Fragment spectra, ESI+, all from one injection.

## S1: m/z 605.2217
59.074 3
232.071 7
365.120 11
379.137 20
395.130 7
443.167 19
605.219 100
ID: Ion C28H38NaO13+, likely [M+Na]+ of C28H38O13; structure open. Elutes at 279 s.
Candidates for C28H38O13 [M+Na]+, with the chance of each: COc1cc(C=CCO)cc(OC)c1OC(CO)Cc1cc(OC)c(OC2OC(CO)C(O)C(O)C2O)c(OC)c1 (in silico) (16%); COc1cc(C=CCO)cc(OC)c1OC(C)C(O)c1cc(OC)c(OC2OC(CO)C(O)C(O)C2O)c(OC)c1 (7%); none of these (77%)
Peak assignments: 232.071: C11H13NaO4+•; 365.120: C16H22NaO8+; 379.137: C17H24NaO8+; 395.130: C17H24NaO9+; 443.167: C22H28NaO8+; 605.219: precursor

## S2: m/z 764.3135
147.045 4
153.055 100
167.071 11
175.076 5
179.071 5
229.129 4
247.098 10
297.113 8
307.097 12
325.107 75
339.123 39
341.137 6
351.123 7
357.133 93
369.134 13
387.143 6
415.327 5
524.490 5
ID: Ion C37H50NO16+, likely [M+NH4]+ of C37H46O16; structure open. Likely class: 2-arylbenzofuran flavonoids. Elutes at 285 s.
Candidates for C37H46O16 [M+NH4]+, with the chance of each: COc1cc(C(O)C(CO)Oc2c(OC)cc(C3Oc4c(OC)cc(C=CCO)cc4C3COC3OC(CO)C(O)C(O)C3O)cc2OC)ccc1O (12%); COc1cc(C(O)C(CO)Oc2c(OC)cc(C3Oc4c(OC)cc(C=CCO)cc4C3CO)cc2OC)ccc1OC1OC(CO)C(O)C(O)C1O (in silico) (3%); none of these (85%)
Peak assignments: 147.045: C9H7O2+; 153.055: C8H9O3+; 167.071: C9H11O3+; 175.076: C11H11O2+; 179.071: C10H11O3+; 247.098: C14H15O4+; 297.113: C18H17O4+; 307.097: C19H15O4+; 325.107: C19H17O5+; 339.123: C20H19O5+; 351.123: C21H19O5+; 357.133: C20H21O6+; 369.134: C21H21O6+; 387.143: C21H23O7+

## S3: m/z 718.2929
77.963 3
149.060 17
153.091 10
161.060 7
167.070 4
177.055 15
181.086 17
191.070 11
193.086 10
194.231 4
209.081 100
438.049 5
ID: Ion C32H48NO17+, likely [M+NH4]+ of C32H44O17; structure open. Elutes at 244 s.
Peak assignments: 149.060: C9H9O2+; 153.091: C9H13O2+; 161.060: C10H9O2+; 177.055: C10H9O3+; 181.086: C10H13O3+; 191.070: C11H11O3+; 193.086: C11H13O3+; 209.081: C11H13O4+

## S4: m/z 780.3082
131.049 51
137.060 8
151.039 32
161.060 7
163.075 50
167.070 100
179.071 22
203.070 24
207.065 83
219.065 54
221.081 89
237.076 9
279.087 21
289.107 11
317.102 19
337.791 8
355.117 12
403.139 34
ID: Ion C37H50NO17+, likely [M+NH4]+ of C37H46O17; structure open. Likely class: Lignan glycosides. Elutes at 281 s.
Peak assignments: 131.049: C9H7O+; 137.060: C8H9O2+; 151.039: C8H7O3+; 161.060: C10H9O2+; 163.075: C10H11O2+; 167.070: C9H11O3+; 179.071: C10H11O3+; 203.070: C12H11O3+; 207.065: C11H11O4+; 219.065: C12H11O4+; 221.081: C12H13O4+; 237.076: C12H13O5+; 279.087: C14H15O6+; 289.107: C16H17O5+; 317.102: C17H17O6+; 355.117: C20H19O6+; 403.139: C21H23O8+

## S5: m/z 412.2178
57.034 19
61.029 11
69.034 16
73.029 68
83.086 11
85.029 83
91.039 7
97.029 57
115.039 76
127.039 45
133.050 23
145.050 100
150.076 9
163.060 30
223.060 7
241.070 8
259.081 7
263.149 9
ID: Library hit: 3-Hexenylvicianoside; C17H30O10; [M+NH4]+; CCC=CCCOC1OC(COC2OCC(O)C(O)C2O)C(O)C(O)C1O. Isomers are not excluded. Compound class: Fatty Acyls. Elutes at 255 s.
Peak assignments: 57.034: C3H5O+; 61.029: C2H5O2+; 69.034: C4H5O+; 73.029: C3H5O2+; 83.086: C6H11+; 85.029: C4H5O2+; 91.039: C3H7O3+; 97.029: C5H5O2+; 115.039: C5H7O3+; 127.039: C6H7O3+; 133.050: C5H9O4+; 145.050: C6H9O4+; 150.076: C5H12NO4+; 163.060: C6H11O5+; 223.060: C11H11O5+; 263.149: C12H23O6+

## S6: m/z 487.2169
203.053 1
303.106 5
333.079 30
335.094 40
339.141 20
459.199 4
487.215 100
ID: Ion C21H36NaO11+, likely [M+Na]+ of C21H36O11; structure open. Elutes at 264 s.
Peak assignments: 303.106: C11H20NaO8+; 333.079: C11H18NaO10+; 335.094: C11H20NaO10+; 339.141: C15H24NaO7+; 487.215: precursor

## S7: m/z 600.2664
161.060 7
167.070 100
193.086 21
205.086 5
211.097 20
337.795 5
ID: Ion C28H42NO13+, likely [M+NH4]+ of C28H38O13; structure open. Elutes at 279 s.
Candidates for C28H38O13 [M+NH4]+, with the chance of each: COc1cc(C=CCO)cc(OC)c1OC(CO)Cc1cc(OC)c(OC2OC(CO)C(O)C(O)C2O)c(OC)c1 (in silico) (7%); COc1cc(CC(COC2OC(CO)C(O)C(O)C2O)Oc2c(OC)cc(C=CCO)cc2OC)cc(OC)c1O (in silico) (4%); none of these (89%)
Peak assignments: 161.060: C10H9O2+; 167.070: C9H11O3+; 193.086: C11H13O3+; 205.086: C12H13O3+; 211.097: C11H15O4+

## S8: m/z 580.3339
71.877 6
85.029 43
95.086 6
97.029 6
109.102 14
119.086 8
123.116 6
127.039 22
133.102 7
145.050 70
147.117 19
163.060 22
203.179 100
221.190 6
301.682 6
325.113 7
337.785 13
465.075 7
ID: Ion C27H50NO12+, likely [M+NH4]+ of C27H46O12; structure open. Elutes at 278 s.
Peak assignments: 85.029: C4H5O2+; 95.086: C7H11+; 97.029: C5H5O2+; 109.102: C8H13+; 119.086: C9H11+; 123.116: C9H15+; 127.039: C6H7O3+; 133.102: C10H13+; 145.050: C6H9O4+; 147.117: C11H15+; 163.060: C6H11O5+; 203.179: C15H23+; 221.190: C15H25O+; 325.113: C12H21O10+

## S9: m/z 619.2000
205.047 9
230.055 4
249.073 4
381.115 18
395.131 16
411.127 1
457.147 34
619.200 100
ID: Ion C28H36NaO14+, likely [M+Na]+ of C28H36O14; structure open. Likely class: Lignan glycosides. Elutes at 270 s.
Candidates for C28H36O14 [M+Na]+, with the chance of each: COc1cc(C=CC=O)cc(OC)c1OC(CO)C(O)c1cc(OC)c(OC2OC(CO)C(O)C(O)C2O)c(OC)c1 (in silico) (11%); none of these (89%)
Peak assignments: 205.047: C9H10NaO4+; 230.055: C11H11NaO4+•; 249.073: C11H14NaO5+; 381.115: C16H22NaO9+; 395.131: C17H24NaO9+; 457.147: C22H26NaO9+; 619.200: precursor

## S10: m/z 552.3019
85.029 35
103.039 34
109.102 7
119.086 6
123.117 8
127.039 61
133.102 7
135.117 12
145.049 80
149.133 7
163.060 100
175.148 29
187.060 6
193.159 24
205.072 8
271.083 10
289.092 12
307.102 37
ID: Ion C25H46NO12+, likely [M+NH4]+ of C25H42O12; structure open. Elutes at 261 s.
Peak assignments: 85.029: C4H5O2+; 103.039: C4H7O3+; 109.102: C8H13+; 119.086: C9H11+; 123.117: C9H15+; 127.039: C6H7O3+; 133.102: C10H13+; 135.117: C10H15+; 145.049: C6H9O4+; 149.133: C11H17+; 163.060: C6H11O5+; 175.148: C13H19+; 187.060: C8H11O5+; 193.159: C13H21O+; 205.072: C8H13O6+; 271.083: C15H13NO4+•; 289.092: C12H17O8+; 307.102: C12H19O9+

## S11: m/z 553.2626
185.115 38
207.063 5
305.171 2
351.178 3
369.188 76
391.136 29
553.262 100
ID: Ion C26H42NaO11+, likely [M+Na]+ of C26H42O11; structure open. Elutes at 281 s.
Peak assignments: 185.115: C8H18NaO3+; 207.063: C9H12NaO4+; 369.188: C17H30NaO7+; 391.136: C18H24NaO8+; 553.262: precursor

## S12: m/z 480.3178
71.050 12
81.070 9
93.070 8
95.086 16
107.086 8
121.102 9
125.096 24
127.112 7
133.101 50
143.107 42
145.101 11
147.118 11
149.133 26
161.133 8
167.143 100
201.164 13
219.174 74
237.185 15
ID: Ion C23H46NO9+, likely [M+NH4]+ of C23H42O9; structure open. Elutes at 275 s.
Peak assignments: 71.050: C4H7O+; 81.070: C6H9+; 93.070: C7H9+; 95.086: C7H11+; 107.086: C8H11+; 121.102: C9H13+; 125.096: C8H13O+; 127.112: C8H15O+; 133.101: C10H13+; 143.107: C8H15O2+; 145.101: C11H13+; 147.118: C11H15+; 149.133: C11H17+; 161.133: C12H17+; 167.143: C11H19O+; 201.164: C15H21+; 219.174: C15H23O+; 237.185: C15H25O2+

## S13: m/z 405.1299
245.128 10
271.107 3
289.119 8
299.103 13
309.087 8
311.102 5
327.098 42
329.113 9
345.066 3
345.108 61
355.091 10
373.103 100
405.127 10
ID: Ion C19H21N2O8+, likely [M+H]+ of C19H20N2O8; structure open. Elutes at 288 s.
Peak assignments: 245.128: C14H17N2O2+; 289.119: C15H17N2O4+; 299.103: C16H15N2O4+; 309.087: C17H13N2O4+; 311.102: C17H15N2O4+; 327.098: C17H15N2O5+; 329.113: C17H17N2O5+; 345.108: C17H17N2O6+; 373.103: C18H17N2O7+; 405.127: precursor

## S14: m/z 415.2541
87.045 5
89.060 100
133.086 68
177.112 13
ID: Level 3: C18H38O10 | [M+H]+ | Nonaethylene glycol or isomer | OCCOCCOCCOCCOCCOCCOCCOCCOCCO. Belongs to Organooxygen compounds. Elutes at 233 s.
Peak assignments: 87.045: C4H7O2+; 89.060: C4H9O2+; 133.086: C6H13O3+; 177.112: C8H17O4+

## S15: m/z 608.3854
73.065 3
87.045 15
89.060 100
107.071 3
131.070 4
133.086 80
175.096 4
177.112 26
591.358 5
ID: Formula C26H54O14, ion [M+NH4]+. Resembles HO-PEG13-OH (OCCOCCOCCOCCOCCOCCOCCOCCOCCOCCOCCOCCOCCO) but not peak for peak; possibly an isomer. Elutes at 258 s.
Peak assignments: 73.065: C4H9O+; 87.045: C4H7O2+; 89.060: C4H9O2+; 133.086: C6H13O3+; 177.112: C8H17O4+

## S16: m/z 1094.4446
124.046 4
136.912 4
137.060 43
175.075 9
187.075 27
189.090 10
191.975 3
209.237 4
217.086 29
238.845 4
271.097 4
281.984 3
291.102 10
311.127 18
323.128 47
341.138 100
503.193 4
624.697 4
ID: Ion C52H72NO24+, likely [2M+NH4]+ of C26H34O12; structure open. Another ion of the same compound would help confirm this. Elutes at 234 s.
Peak assignments: 137.060: C8H9O2+; 175.075: C11H11O2+; 187.075: C12H11O2+; 189.090: C12H13O2+; 217.086: C13H13O3+; 291.102: C19H15O3+; 311.127: C19H19O4+; 323.128: C20H19O4+; 341.138: C20H21O5+; 503.193: C26H31O10+

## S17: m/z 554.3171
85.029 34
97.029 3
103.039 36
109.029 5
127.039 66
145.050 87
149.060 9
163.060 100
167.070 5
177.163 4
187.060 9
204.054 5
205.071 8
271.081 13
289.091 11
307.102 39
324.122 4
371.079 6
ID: Ion C25H48NO12+, likely [M+NH4]+ of C25H44O12; structure open. Elutes at 266 s.
Peak assignments: 85.029: C4H5O2+; 103.039: C4H7O3+; 109.029: C6H5O2+; 127.039: C6H7O3+; 145.050: C6H9O4+; 149.060: C9H9O2+; 163.060: C6H11O5+; 167.070: C9H11O3+; 177.163: C13H21+; 187.060: C8H11O5+; 205.071: C8H13O6+; 271.081: C12H15O7+; 289.091: C12H17O8+; 307.102: C12H19O9+

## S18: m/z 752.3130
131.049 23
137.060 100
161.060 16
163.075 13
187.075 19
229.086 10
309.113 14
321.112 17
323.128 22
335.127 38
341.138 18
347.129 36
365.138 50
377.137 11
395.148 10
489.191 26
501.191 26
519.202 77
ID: Ion C36H50NO16+, likely [M+NH4]+ of C36H46O16; structure open. Likely class: Lignan glycosides. Elutes at 239 s.
Peak assignments: 131.049: C9H7O+; 137.060: C8H9O2+; 161.060: C10H9O2+; 163.075: C10H11O2+; 187.075: C12H11O2+; 229.086: C14H13O3+; 309.113: C19H17O4+; 321.112: C20H17O4+; 323.128: C20H19O4+; 335.127: C21H19O4+; 341.138: C20H21O5+; 347.129: C22H19O4+; 365.138: C22H21O5+; 377.137: C23H21O5+; 395.148: C23H23O6+

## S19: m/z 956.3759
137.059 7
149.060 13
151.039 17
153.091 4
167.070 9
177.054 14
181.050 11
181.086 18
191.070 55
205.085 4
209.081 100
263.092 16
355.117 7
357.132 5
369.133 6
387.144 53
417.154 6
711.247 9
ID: Ion C44H62NO22+, likely [M+NH4]+ of C44H58O22; structure open. Likely class: Lignan glycosides. Elutes at 258 s.
Peak assignments: 137.059: C8H9O2+; 149.060: C9H9O2+; 151.039: C8H7O3+; 167.070: C9H11O3+; 177.054: C10H9O3+; 181.050: C9H9O4+; 181.086: C10H13O3+; 191.070: C11H11O3+; 205.085: C12H13O3+; 209.081: C11H13O4+; 263.092: C14H15O5+; 355.117: C20H19O6+; 357.132: C20H21O6+; 369.133: C21H21O6+; 387.144: C21H23O7+; 417.154: C22H25O8+; 711.247: C33H43O17+

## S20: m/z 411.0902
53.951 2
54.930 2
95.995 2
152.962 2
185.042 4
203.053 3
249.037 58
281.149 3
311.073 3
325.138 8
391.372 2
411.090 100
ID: Composition C16H20NaO11+; not identified further. Elutes at 233 s.
Peak assignments: 185.042: C6H10NaO5+; 203.053: C6H12NaO6+; 249.037: C10H10NaO6+; 311.073: C12H16NaO8+; 411.090: precursor

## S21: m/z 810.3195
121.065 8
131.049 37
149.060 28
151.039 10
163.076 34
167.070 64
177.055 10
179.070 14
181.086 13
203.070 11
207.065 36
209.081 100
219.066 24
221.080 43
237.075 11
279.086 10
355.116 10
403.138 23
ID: Ion C38H52NO18+, likely [M+NH4]+ of C38H48O18; structure open. Likely class: Lignan glycosides. Elutes at 281 s.
Peak assignments: 121.065: C8H9O+; 131.049: C9H7O+; 149.060: C9H9O2+; 151.039: C8H7O3+; 163.076: C10H11O2+; 167.070: C9H11O3+; 177.055: C10H9O3+; 179.070: C10H11O3+; 181.086: C10H13O3+; 203.070: C12H11O3+; 207.065: C11H11O4+; 209.081: C11H13O4+; 219.066: C12H11O4+; 221.080: C12H13O4+; 279.086: C14H15O6+; 403.138: C21H23O8+

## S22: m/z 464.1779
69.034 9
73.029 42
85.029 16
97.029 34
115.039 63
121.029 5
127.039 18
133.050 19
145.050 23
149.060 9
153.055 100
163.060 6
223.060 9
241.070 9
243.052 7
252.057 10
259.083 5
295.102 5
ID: C19H26O12, seen as [M+NH4]+. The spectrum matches Gaultherin, COC(=O)c1ccccc1OC1OC(COC2OCC(O)C(O)C2O)C(O)C(O)C1O (MSI level 2). Regioisomers cannot be ruled out by MS2. Belongs to Organooxygen compounds. Elutes at 242 s.
Peak assignments: 69.034: C4H5O+; 73.029: C3H5O2+; 85.029: C4H5O2+; 97.029: C5H5O2+; 115.039: C5H7O3+; 121.029: C7H5O2+; 127.039: C6H7O3+; 133.050: C5H9O4+; 145.050: C6H9O4+; 153.055: C8H9O3+; 163.060: C6H11O5+; 223.060: C11H11O5+; 241.070: C11H13O6+; 295.102: C11H19O9+

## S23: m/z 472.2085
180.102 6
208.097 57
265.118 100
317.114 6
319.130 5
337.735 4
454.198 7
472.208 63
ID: Composition C24H30N3O7+; not identified further. Elutes at 232 s.
Peak assignments: 180.102: C10H14NO2+; 208.097: C11H14NO3+; 265.118: C13H17N2O4+; 317.114: C16H17N2O5+; 319.130: C16H19N2O5+; 454.198: C24H28N3O6+; 472.208: precursor

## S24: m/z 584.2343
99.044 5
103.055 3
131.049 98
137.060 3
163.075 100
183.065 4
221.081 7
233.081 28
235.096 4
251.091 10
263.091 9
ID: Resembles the [M+NH4]+ spectrum of 8-Hydroxypinoresinol 4'-glucoside (COc1cc(C2OCC3C(c4ccc(OC5OC(CO)C(O)C(O)C5O)c(OC)c4)OCC23O)ccc1O, m/z 554.2232); the precursor differs by +CH2O. That gives C27H34O13 ([M+NH4]+). Elutes at 261 s.
Peak assignments: 103.055: C8H7+; 131.049: C9H7O+; 137.060: C8H9O2+; 163.075: C10H11O2+; 183.065: C9H11O4+; 221.081: C12H13O4+; 233.081: C13H13O4+; 235.096: C13H15O4+; 251.091: C13H15O5+; 263.091: C14H15O5+

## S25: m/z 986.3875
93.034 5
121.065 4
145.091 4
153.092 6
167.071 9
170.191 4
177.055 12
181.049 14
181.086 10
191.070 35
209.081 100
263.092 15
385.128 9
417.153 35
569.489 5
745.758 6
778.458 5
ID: Ion C45H64NO23+, likely [M+NH4]+ of C45H60O23; structure open. Likely class: Lignan glycosides. Elutes at 261 s.
Peak assignments: 93.034: C6H5O+; 121.065: C8H9O+; 153.092: C9H13O2+; 167.071: C9H11O3+; 170.191: C11H24N+; 177.055: C10H9O3+; 181.049: C9H9O4+; 181.086: C10H13O3+; 191.070: C11H11O3+; 209.081: C11H13O4+; 263.092: C14H15O5+; 385.128: C21H21O7+; 417.153: C22H25O8+

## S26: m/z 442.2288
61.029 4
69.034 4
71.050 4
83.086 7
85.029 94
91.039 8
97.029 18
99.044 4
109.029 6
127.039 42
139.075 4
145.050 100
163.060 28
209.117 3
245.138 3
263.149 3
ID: Ion C18H36NO11+, likely [M+NH4]+ of C18H32O11; structure open. Likely class: Fatty Acyls. Elutes at 235 s.
Peak assignments: 61.029: C2H5O2+; 69.034: C4H5O+; 83.086: C6H11+; 85.029: C4H5O2+; 91.039: C3H7O3+; 97.029: C5H5O2+; 109.029: C6H5O2+; 127.039: C6H7O3+; 145.050: C6H9O4+; 163.060: C6H11O5+

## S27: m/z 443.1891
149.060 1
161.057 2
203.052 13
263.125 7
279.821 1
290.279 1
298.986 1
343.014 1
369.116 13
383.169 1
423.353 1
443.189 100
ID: Ion C19H32NaO10+, likely [M+Na]+ of C19H32O10; structure open. Elutes at 232 s.
Candidates for C19H32O10 [M+Na]+, with the chance of each: CCCCOC1CC2C(O)C=C(CO)C2C(OC2OC(CO)C(O)C(O)C2O)O1 (44%); none of these (56%)
Peak assignments: 149.060: C9H9O2+; 161.057: C8H10NaO2+; 203.052: C6H12NaO6+; 263.125: C13H20NaO4+; 369.116: C15H22NaO9+; 383.169: C17H28NaO8+; 443.189: precursor

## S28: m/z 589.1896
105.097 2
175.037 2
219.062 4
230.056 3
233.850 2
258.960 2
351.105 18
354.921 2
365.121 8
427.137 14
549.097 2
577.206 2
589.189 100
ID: Ion C27H34NaO13+, likely [M+Na]+ of C27H34O13; structure open. Elutes at 268 s.
Peak assignments: 175.037: C8H8NaO3+; 219.062: C10H12NaO4+; 230.056: C11H11NaO4+•; 351.105: C15H20NaO8+; 365.121: C16H22NaO8+; 427.137: C21H24NaO8+; 589.189: precursor

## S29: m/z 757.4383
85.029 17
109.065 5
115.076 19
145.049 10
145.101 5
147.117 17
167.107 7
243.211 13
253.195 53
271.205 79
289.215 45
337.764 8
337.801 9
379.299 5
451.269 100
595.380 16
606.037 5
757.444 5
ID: Ion C39H65O14+, likely [M+H]+ of C39H64O14; structure open. Likely class: Steroids and steroid derivatives. Elutes at 289 s.
Peak assignments: 85.029: C4H5O2+; 109.065: C7H9O+; 115.076: C6H11O2+; 145.049: C6H9O4+; 145.101: C11H13+; 147.117: C11H15+; 167.107: C10H15O2+; 243.211: C18H27+; 253.195: C19H25+; 271.205: C19H27O+; 289.215: C19H29O2+; 379.299: C27H39O+; 451.269: C25H39O7+; 757.444: precursor

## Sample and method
Organism: Aucuba japonica
MS platform: Orbitrap Fusion
Study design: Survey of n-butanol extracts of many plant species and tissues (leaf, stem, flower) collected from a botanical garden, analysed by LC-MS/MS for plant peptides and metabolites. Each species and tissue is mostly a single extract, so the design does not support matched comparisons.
Material: leaf
Setting: botanical garden, adult live plants
Data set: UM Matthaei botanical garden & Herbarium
